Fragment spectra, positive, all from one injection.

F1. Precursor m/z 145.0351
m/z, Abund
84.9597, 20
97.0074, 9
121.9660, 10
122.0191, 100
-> Unknown. Retention 1.7 min.

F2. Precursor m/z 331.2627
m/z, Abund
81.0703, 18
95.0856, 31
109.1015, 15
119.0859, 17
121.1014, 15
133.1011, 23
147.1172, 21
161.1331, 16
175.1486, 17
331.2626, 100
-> Ion formula C22H35O2+; adduct and structure open. Class: Fatty Acyls. Confidence 1.00. Retention 7.9 min.
Fragment ions: m/z 331.2626 C22H35O2+ precursor; m/z 175.1486 C13H19+; m/z 161.1331 C12H17+; m/z 147.1172 C11H15+; m/z 133.1011 C10H13+; m/z 121.1014 C9H13+; m/z 119.0859 C9H11+; m/z 109.1015 C8H13+; m/z 95.0856 C7H11+; m/z 81.0703 C6H9+

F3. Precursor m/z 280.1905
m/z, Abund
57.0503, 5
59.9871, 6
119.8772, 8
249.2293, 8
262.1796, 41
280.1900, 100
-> Ion formula C16H26NO3+; adduct and structure open. Confidence 0.95. Retention 3.5 min.
Fragment ions: m/z 280.1900 C16H26NO3+ precursor; m/z 262.1796 C16H24NO2+ (loss of H2O)
Ranked candidates for C16H25NO3 [M+H]+: CC1CC(O)C23CCCN4CCCC42C(=O)CC3C1O: 11%; CC1CC(O)C2(CCCN3CCCC32)C2CC(=O)OC12: 8%; Serratezomine A, CC1CC2OC(=O)CC(C1O)C21CCCN2CCCC21: 6%; CC1CC23C4CCCN2CCCC3(O)C(CC4=O)C1O: 3%; none of these: 72%

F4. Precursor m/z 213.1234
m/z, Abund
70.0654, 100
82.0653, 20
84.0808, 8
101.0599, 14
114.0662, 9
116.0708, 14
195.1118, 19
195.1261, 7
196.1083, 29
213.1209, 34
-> Ion formula C10H17N2O3+; adduct and structure open. Class: Carboxylic acids and derivatives. Confidence 1.00. Retention 0.4 min.
Fragment ions: m/z 213.1209 C10H17N2O3+ precursor; m/z 195.1118 C10H15N2O2+ (loss of H2O); m/z 116.0708 C5H10NO2+ (loss of C5H7NO); m/z 101.0599 C5H9O2+; m/z 84.0808 C5H10N+; m/z 82.0653 C5H8N+; m/z 70.0654 C4H8N+

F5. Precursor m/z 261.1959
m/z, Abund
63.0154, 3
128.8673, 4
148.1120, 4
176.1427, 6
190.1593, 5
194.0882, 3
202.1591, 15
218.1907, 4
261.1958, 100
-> Ion formula C16H25N2O+; adduct and structure open. Confidence 0.99. Retention 9.0 min.
Fragment ions: m/z 261.1958 C16H25N2O+ precursor; m/z 218.1907 C15H24N+ (loss of HNCO); m/z 202.1591 C14H20N+ (loss of C2H5NO); m/z 190.1593 C13H20N+ (loss of C3H5NO); m/z 176.1427 C12H18N+ (loss of C4H7NO); m/z 148.1120 C10H14N+
Ranked candidates for C16H24N2O [M+H]+: CC(=O)NCCCCCNCC=Cc1ccccc1: 11%; CC1CC2CC3=C(CCC(=O)N3)C3(C1)NCCCC23: 4%; none of these: 85%

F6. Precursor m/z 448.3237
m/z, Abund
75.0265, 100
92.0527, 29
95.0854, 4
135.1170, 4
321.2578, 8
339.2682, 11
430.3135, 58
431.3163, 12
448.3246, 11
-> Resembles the [M+H-H2O]+ spectrum of Met-DCA (CSCCC(NC(=O)CCC(C)C1CCC2C3CCC4CC(O)CCC4(C)C3CC(O)C12C)C(=O)O, m/z 506.3299); the precursor differs by -C2H2O2. 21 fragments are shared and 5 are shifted. That gives C27H46NO2S+. The link is tentative. Retention 5.9 min.
Fragment ions: m/z 448.3246 C27H46NO2S+ precursor; m/z 430.3135 C27H44NOS+ (loss of H2O); m/z 339.2682 C24H35O+; m/z 321.2578 C24H33+; m/z 135.1170 C10H15+; m/z 95.0854 C7H11+; m/z 92.0527 C3H10NS+; m/z 75.0265 C3H7S+

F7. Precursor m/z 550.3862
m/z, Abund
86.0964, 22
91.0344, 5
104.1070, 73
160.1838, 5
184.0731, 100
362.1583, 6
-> Level 3: LPC 20:1 | C28H56NO7P | [M+H]+. Retention 7.0 min.
Fragment ions: m/z 184.0731 C5H15NO4P+; m/z 104.1070 C5H14NO+; m/z 86.0964 C5H12N+

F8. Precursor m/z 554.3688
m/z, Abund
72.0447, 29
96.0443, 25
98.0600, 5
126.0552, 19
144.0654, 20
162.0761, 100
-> Likely formula C30H51NO8 ([M+H]+, ion C30H52NO8+). Class: Steroids and steroid derivatives. Confidence 0.91. Retention 4.2 min.
Fragment ions: m/z 162.0761 C6H12NO4+; m/z 144.0654 C6H10NO3+; m/z 126.0552 C6H8NO2+; m/z 98.0600 C5H8NO+; m/z 96.0443 C5H6NO+; m/z 72.0447 C3H6NO+

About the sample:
Sample origin: Rattus
Acquired on: Q Exactive
Preparation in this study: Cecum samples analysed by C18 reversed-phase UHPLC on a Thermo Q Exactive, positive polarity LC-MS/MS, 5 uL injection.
Material: cecum
Method: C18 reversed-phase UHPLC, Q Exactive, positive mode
Dataset: SEED - Rat Cecum
